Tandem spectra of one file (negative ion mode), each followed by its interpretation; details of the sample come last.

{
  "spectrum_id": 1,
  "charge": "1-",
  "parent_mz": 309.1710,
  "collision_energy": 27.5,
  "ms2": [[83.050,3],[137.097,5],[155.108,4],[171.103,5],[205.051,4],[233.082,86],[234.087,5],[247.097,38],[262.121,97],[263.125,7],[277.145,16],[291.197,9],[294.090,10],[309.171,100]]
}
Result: Composition C17H25O5-; not identified further. Estimated probability 0.96.
Peaks: m/z 137.097 C9H13O- (C8H12O4 lost) | m/z 155.108 C9H15O2- (C8H10O3 lost) | m/z 171.103 C9H15O3- (C8H10O2 lost) | m/z 247.097 C14H15O4- (C3H10O lost) | m/z 262.121 C15H18O4-• | m/z 277.145 C16H21O4- (CH4O lost) | m/z 309.171 precursor

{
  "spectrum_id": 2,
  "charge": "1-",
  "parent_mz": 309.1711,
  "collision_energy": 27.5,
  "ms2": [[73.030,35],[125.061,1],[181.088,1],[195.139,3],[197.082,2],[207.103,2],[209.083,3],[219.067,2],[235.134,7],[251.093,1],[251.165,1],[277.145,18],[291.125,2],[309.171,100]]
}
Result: Composition C17H25O5-; not identified further. Estimated probability 0.98.
Peaks: m/z 73.030 C3H5O2- | m/z 125.061 C7H9O2- (C10H16O3 lost) | m/z 195.139 C12H19O2- (C5H6O3 lost) | m/z 197.082 C10H13O4- (C7H12O lost) | m/z 207.103 C12H15O3- (C5H10O2 lost) | m/z 209.083 C11H13O4- (C6H12O lost) | m/z 235.134 C14H19O3- (C3H6O2 lost) | m/z 277.145 C16H21O4- (CH4O lost) | m/z 309.171 precursor

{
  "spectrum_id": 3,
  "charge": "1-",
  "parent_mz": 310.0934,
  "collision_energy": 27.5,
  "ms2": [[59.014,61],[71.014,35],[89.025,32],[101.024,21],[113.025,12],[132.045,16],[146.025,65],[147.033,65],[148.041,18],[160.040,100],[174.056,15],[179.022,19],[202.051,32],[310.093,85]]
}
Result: Likely formula C14H17NO7 ([M-H]-, ion C14H16NO7-). Estimated probability 1.00.
Peaks: m/z 59.014 C2H3O2- | m/z 71.014 C3H3O2- | m/z 89.025 C3H5O3- | m/z 101.024 C4H5O3- | m/z 113.025 C5H5O3- (C9H11NO4 lost) | m/z 132.045 C8H6NO- (C6H10O6 lost) | m/z 147.033 C8H5NO2-• | m/z 148.041 C8H6NO2- (C6H10O5 lost) | m/z 160.040 C9H6NO2- (C5H10O5 lost) | m/z 174.056 C10H8NO2- (C4H8O5 lost) | m/z 179.022 C8H5NO4-• | m/z 202.051 C11H8NO3- (C3H8O4 lost) | m/z 310.093 precursor

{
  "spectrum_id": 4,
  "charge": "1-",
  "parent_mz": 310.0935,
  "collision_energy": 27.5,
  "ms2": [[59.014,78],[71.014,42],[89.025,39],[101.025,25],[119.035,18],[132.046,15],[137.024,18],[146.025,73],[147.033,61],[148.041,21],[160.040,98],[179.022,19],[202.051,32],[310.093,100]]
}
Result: Likely formula C14H17NO7 ([M-H]-, ion C14H16NO7-). Estimated probability 0.99.
Peaks: m/z 59.014 C2H3O2- | m/z 71.014 C3H3O2- | m/z 89.025 C3H5O3- | m/z 101.025 C4H5O3- | m/z 119.035 C4H7O4- (C10H9NO3 lost) | m/z 132.046 C8H6NO- (C6H10O6 lost) | m/z 137.024 C7H5O3- (C7H11NO4 lost) | m/z 147.033 C8H5NO2-• | m/z 148.041 C8H6NO2- (C6H10O5 lost) | m/z 160.040 C9H6NO2- (C5H10O5 lost) | m/z 179.022 C8H5NO4-• | m/z 202.051 C11H8NO3- (C3H8O4 lost) | m/z 310.093 precursor

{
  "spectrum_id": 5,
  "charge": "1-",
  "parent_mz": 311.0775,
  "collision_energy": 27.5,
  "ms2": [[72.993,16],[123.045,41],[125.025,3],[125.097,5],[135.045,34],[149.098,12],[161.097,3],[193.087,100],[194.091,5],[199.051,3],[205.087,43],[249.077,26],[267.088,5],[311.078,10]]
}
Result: Likely formula C14H16O8 ([M-H]-, ion C14H15O8-). Estimated probability 0.87.
Peaks: m/z 72.993 C2HO3- | m/z 123.045 C7H7O2- (C7H8O6 lost) | m/z 135.045 C8H7O2- (C6H8O6 lost) | m/z 149.098 C10H13O- (C4H2O7 lost) | m/z 193.087 C11H13O3- (C3H2O5 lost) | m/z 205.087 C12H13O3- (C2H2O5 lost) | m/z 249.077 C13H13O5- (CH2O3 lost) | m/z 267.088 C13H15O6- (CO2 lost) | m/z 311.078 precursor

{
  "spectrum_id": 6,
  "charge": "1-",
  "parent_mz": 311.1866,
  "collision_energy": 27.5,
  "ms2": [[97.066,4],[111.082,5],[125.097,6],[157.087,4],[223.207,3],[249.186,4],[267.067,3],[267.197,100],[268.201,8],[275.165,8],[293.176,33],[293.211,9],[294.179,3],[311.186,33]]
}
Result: Likely formula C17H28O5 ([M-H]-, ion C17H27O5-). Estimated probability 0.96.
Peaks: m/z 97.066 C6H9O- | m/z 111.082 C7H11O- | m/z 125.097 C8H13O- (C9H14O4 lost) | m/z 157.087 C8H13O3- (C9H14O2 lost) | m/z 267.197 C16H27O3- (CO2 lost) | m/z 275.165 C17H23O3- (2 H2O lost) | m/z 293.176 C17H25O4- (H2O lost) | m/z 311.186 precursor
Chance of each structure for C17H28O5 [M-H]-: 11-(2-hydroxy-3,4-dimethyl-5-oxofuran-2-yl)undecanoic acid, CC1=C(C)C(O)(CCCCCCCCCCC(=O)O)OC1=O 0.35 | other 0.65

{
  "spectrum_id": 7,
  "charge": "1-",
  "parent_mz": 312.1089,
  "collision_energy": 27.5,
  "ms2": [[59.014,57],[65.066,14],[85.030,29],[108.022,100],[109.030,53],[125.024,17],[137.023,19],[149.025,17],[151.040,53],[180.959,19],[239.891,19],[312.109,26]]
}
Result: Tentative composition C14H18NO7-. Estimated probability 0.83.
Peaks: m/z 59.014 C2H3O2- | m/z 85.030 C4H5O2- | m/z 108.022 C6H4O2-• | m/z 109.030 C6H5O2- | m/z 125.024 C6H5O3- (C8H13NO4 lost) | m/z 149.025 C8H5O3- (C6H13NO4 lost) | m/z 151.040 C8H7O3- (C6H11NO4 lost) | m/z 312.109 precursor
Chance of each structure for C14H19NO7 [M-H]-: CC(=O)NC1C(Oc2ccccc2O)OC(CO)C(O)C1O 0.20 | other 0.80

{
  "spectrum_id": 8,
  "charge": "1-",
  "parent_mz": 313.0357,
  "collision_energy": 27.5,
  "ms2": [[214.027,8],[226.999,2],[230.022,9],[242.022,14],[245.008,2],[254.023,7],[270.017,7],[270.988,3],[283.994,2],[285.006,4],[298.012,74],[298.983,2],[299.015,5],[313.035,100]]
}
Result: Level 3: C16H10O7 | [M-H]- | Wedelolactone or isomer | COc1cc(O)c2c(c1)oc(=O)c1c3cc(O)c(O)cc3oc21. Class: Isoflavonoids. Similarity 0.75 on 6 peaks.

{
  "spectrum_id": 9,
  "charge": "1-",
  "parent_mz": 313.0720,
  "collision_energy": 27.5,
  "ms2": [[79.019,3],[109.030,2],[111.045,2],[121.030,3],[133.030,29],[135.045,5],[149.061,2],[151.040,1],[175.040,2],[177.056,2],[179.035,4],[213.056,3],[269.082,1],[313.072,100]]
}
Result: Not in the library, but it fragments like Farrerol (Cc1c(O)c(C)c2c(c1O)C(=O)CC(c1ccc(O)cc1)O2) offset by +13.9793 = +O -H2. Likely C17H14O6, observed as [M-H]-. The formula is firmer than the structure. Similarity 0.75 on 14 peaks.
Peaks: m/z 79.019 C5H3O- | m/z 111.045 C6H7O2- | m/z 121.030 C7H5O2- (C10H8O4 lost) | m/z 133.030 C8H5O2- (C9H8O4 lost) | m/z 135.045 C8H7O2- (C9H6O4 lost) | m/z 151.040 C8H7O3- (C9H6O3 lost) | m/z 175.040 C10H7O3- (C7H6O3 lost) | m/z 179.035 C9H7O4- (C8H6O2 lost) | m/z 213.056 C13H9O3- (C4H4O3 lost) | m/z 313.072 precursor

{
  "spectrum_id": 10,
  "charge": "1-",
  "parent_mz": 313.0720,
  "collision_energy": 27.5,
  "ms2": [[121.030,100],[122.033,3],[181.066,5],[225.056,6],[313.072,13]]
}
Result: Composition C17H13O6-; not identified further. Estimated probability 0.99.
Peaks: m/z 121.030 C7H5O2- (C10H8O4 lost) | m/z 181.066 C13H9O- (C4H4O5 lost) | m/z 225.056 C14H9O3- (C3H4O3 lost) | m/z 313.072 precursor

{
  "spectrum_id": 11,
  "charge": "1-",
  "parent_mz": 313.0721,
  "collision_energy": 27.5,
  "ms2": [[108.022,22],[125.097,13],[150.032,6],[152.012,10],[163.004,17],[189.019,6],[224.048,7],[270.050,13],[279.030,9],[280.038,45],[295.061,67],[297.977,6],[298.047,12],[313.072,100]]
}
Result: Composition C17H13O6-; not identified further. Estimated probability 1.00.
Peaks: m/z 108.022 C6H4O2-• | m/z 152.012 C7H4O4-• | m/z 295.061 C17H11O5- (H2O lost) | m/z 313.072 precursor

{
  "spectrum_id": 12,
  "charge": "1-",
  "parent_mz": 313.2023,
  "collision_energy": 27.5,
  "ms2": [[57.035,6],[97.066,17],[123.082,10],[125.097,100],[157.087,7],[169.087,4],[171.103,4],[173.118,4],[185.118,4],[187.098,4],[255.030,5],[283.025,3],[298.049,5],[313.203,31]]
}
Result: Likely formula C17H30O5 ([M-H]-, ion C17H29O5-). Estimated probability 0.77.
Peaks: m/z 57.035 C3H5O- | m/z 97.066 C6H9O- | m/z 123.082 C8H11O- (C9H18O4 lost) | m/z 125.097 C8H13O- (C9H16O4 lost) | m/z 157.087 C8H13O3- (C9H16O2 lost) | m/z 169.087 C9H13O3- (C8H16O2 lost) | m/z 173.118 C9H17O3- (C8H12O2 lost) | m/z 187.098 C9H15O4- (C8H14O lost) | m/z 313.203 precursor

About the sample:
Species named by the depositors: Callistemon rigidus
Instrument: Q Exactive
Project: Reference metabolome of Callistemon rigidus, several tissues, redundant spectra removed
